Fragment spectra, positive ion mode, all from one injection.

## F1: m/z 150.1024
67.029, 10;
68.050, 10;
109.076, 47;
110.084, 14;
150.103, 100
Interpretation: The ion is C8H12N3+. Estimated probability 1.00. tR 1289 s.
Peaks: m/z 67.029 C3H3N2+ | m/z 68.050 C4H6N+ | m/z 109.076 C6H9N2+ | m/z 150.103 C8H12N3+ precursor

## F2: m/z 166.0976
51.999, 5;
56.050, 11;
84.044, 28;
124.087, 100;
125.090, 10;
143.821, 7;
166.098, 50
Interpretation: C8H12N3O+; most likely C8H11N3O as [M+H]+. No structure assigned. Class: Organonitrogen compounds. Estimated probability 0.94. tR 1290 s.
Candidates for C8H11N3O [M+H]+, with the chance of each: 0.05 N-(4,6-dimethylpyrimidin-2-yl)acetamide, CC(=O)Nc1nc(C)cc(C)n1 | 0.05 N-(2,5-dimethylpyrimidin-4-yl)acetamide, CC(=O)Nc1nc(C)ncc1C (in silico) | 0.90 other
Peaks: m/z 56.050 C3H6N+ | m/z 84.044 C4H6NO+ | m/z 124.087 C6H10N3+ | m/z 166.098 C8H12N3O+ precursor

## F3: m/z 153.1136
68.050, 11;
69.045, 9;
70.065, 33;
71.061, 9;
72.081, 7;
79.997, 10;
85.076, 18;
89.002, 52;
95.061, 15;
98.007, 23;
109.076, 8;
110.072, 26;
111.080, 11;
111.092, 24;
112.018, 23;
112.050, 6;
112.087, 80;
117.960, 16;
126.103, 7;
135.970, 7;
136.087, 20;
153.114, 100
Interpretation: The ion is C7H13N4+. Estimated probability 0.97. tR 1295 s.
Peaks: m/z 68.050 C4H6N+ | m/z 69.045 C3H5N2+ | m/z 70.065 C4H8N+ | m/z 71.061 C3H7N2+ | m/z 72.081 C4H10N+ | m/z 85.076 C4H9N2+ | m/z 95.061 C5H7N2+ | m/z 109.076 C6H9N2+ | m/z 110.072 C5H8N3+ | m/z 111.092 C6H11N2+ | m/z 112.087 C5H10N3+ | m/z 126.103 C6H12N3+ | m/z 136.087 C7H10N3+ | m/z 153.114 C7H13N4+ precursor

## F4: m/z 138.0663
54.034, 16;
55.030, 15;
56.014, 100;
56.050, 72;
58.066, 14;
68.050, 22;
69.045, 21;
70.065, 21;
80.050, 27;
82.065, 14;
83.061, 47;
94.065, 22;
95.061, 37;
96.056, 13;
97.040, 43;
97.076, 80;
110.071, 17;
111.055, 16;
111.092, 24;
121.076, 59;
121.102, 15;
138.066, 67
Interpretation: The ion is C6H8N3O+. Estimated probability 1.00. tR 1298 s.
Peaks: m/z 54.034 C3H4N+ | m/z 55.030 C2H3N2+ | m/z 56.014 C2H2NO+ | m/z 56.050 C3H6N+ | m/z 68.050 C4H6N+ | m/z 69.045 C3H5N2+ | m/z 70.065 C4H8N+ | m/z 80.050 C5H6N+ | m/z 82.065 C5H8N+ | m/z 83.061 C4H7N2+ | m/z 95.061 C5H7N2+ | m/z 96.056 C4H6N3+ | m/z 97.040 C4H5N2O+ | m/z 110.071 C5H8N3+ | m/z 111.055 C5H7N2O+ | m/z 138.066 C6H8N3O+ precursor

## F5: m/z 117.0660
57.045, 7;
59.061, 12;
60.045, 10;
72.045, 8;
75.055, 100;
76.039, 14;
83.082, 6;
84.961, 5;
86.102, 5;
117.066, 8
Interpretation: C4H9N2O2+; most likely C4H8N2O2 as [M+H]+. No structure assigned. Estimated probability 0.93. tR 1310 s.
Candidates for C4H8N2O2 [M+H]+, with the chance of each: 0.08 N-[(Z)-methoxyiminomethyl]acetamide, CON=CNC(C)=O | 0.07 CC(=O)NNC(C)=O | 0.05 methyl N'-acetylcarbamimidate, COC(N)=NC(C)=O | 0.80 other
Peaks: m/z 57.045 C2H5N2+ | m/z 59.061 C2H7N2+ | m/z 60.045 C2H6NO+ | m/z 72.045 C3H6NO+ | m/z 75.055 C2H7N2O+ | m/z 76.039 C2H6NO2+ | m/z 117.066 C4H9N2O2+ precursor

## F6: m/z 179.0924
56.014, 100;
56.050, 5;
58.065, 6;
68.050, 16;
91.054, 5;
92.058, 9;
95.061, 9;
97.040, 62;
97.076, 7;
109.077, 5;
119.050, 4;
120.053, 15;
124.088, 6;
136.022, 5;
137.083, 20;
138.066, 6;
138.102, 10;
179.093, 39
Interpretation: The ion is C8H11N4O+. Estimated probability 0.93. tR 1313 s.
Peaks: m/z 56.014 C2H2NO+ | m/z 56.050 C3H6N+ | m/z 58.065 C3H8N+ | m/z 68.050 C4H6N+ | m/z 95.061 C5H7N2+ | m/z 97.040 C4H5N2O+ | m/z 97.076 C5H9N2+ | m/z 109.077 C6H9N2+ | m/z 124.088 C6H10N3+ | m/z 137.083 C6H9N4+ | m/z 138.066 C6H8N3O+ | m/z 179.093 C8H11N4O+ precursor

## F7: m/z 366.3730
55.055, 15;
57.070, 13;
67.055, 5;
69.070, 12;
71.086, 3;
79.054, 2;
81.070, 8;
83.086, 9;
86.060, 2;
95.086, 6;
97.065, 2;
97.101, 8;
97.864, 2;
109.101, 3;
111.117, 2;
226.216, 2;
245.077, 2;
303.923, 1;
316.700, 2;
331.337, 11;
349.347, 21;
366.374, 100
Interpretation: The ion is C24H48NO+. Estimated probability 0.99. tR 1314 s.
Peaks: m/z 55.055 C4H7+ | m/z 57.070 C4H9+ | m/z 67.055 C5H7+ | m/z 69.070 C5H9+ | m/z 71.086 C5H11+ | m/z 79.054 C6H7+ | m/z 81.070 C6H9+ | m/z 83.086 C6H11+ | m/z 86.060 C4H8NO+ | m/z 95.086 C7H11+ | m/z 97.065 C6H9O+ | m/z 97.101 C7H13+ | m/z 109.101 C8H13+ | m/z 111.117 C8H15+ | m/z 226.216 C14H28NO+ | m/z 331.337 C24H43+ | m/z 349.347 C24H45O+ | m/z 366.374 C24H48NO+ precursor

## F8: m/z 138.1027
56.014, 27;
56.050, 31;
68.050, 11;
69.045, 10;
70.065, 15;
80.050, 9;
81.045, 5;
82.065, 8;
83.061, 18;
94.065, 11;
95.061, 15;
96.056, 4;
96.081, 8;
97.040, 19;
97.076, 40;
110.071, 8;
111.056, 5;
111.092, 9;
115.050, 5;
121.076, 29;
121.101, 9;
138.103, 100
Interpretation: The ion is C7H12N3+. Estimated probability 1.00. tR 1317 s.
Peaks: m/z 56.050 C3H6N+ | m/z 68.050 C4H6N+ | m/z 69.045 C3H5N2+ | m/z 70.065 C4H8N+ | m/z 80.050 C5H6N+ | m/z 81.045 C4H5N2+ | m/z 82.065 C5H8N+ | m/z 83.061 C4H7N2+ | m/z 94.065 C6H8N+ | m/z 95.061 C5H7N2+ | m/z 96.056 C4H6N3+ | m/z 96.081 C6H10N+ | m/z 97.076 C5H9N2+ | m/z 110.071 C5H8N3+ | m/z 111.092 C6H11N2+ | m/z 121.076 C7H9N2+ | m/z 138.103 C7H12N3+ precursor

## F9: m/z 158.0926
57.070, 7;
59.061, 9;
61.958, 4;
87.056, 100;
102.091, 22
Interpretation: The ion is C6H12N3O2+. Estimated probability 0.99. tR 1317 s.
Peaks: m/z 57.070 C4H9+ | m/z 59.061 C2H7N2+ | m/z 87.056 C3H7N2O+ | m/z 102.091 C5H12NO+

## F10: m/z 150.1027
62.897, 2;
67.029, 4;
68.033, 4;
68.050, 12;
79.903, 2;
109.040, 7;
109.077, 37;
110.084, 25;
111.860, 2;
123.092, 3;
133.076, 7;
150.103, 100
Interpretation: The ion is C8H12N3+. Estimated probability 1.00. tR 1332 s.
Peaks: m/z 67.029 C3H3N2+ | m/z 68.050 C4H6N+ | m/z 109.077 C6H9N2+ | m/z 123.092 C7H11N2+ | m/z 133.076 C8H9N2+ | m/z 150.103 C8H12N3+ precursor

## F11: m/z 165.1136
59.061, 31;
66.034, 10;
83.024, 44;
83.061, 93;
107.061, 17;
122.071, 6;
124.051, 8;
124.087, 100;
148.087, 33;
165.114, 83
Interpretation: The ion is C8H13N4+. Estimated probability 1.00. tR 1338 s.
Peaks: m/z 59.061 C2H7N2+ | m/z 66.034 C4H4N+ | m/z 83.061 C4H7N2+ | m/z 107.061 C6H7N2+ | m/z 122.071 C6H8N3+ | m/z 124.087 C6H10N3+ | m/z 148.087 C8H10N3+ | m/z 165.114 C8H13N4+ precursor

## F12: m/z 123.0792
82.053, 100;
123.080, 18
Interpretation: No confident match or formula. tR 1345 s.

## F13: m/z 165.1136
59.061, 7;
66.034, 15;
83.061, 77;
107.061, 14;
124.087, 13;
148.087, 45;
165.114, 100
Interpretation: The ion is C8H13N4+. Estimated probability 1.00. tR 1360 s.
Peaks: m/z 59.061 C2H7N2+ | m/z 66.034 C4H4N+ | m/z 83.061 C4H7N2+ | m/z 107.061 C6H7N2+ | m/z 124.087 C6H10N3+ | m/z 148.087 C8H10N3+ | m/z 165.114 C8H13N4+ precursor

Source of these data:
Source: Camellia sinensis
Acquired on: Thermo Q-Exactive Focus
Preparation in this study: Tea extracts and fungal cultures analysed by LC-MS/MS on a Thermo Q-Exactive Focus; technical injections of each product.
This injection: factory: China Tea (Wuzhou) Co. Ltd; treatment: Liubao tea; material: dark tea leaves; time: 2 years storage
Dataset: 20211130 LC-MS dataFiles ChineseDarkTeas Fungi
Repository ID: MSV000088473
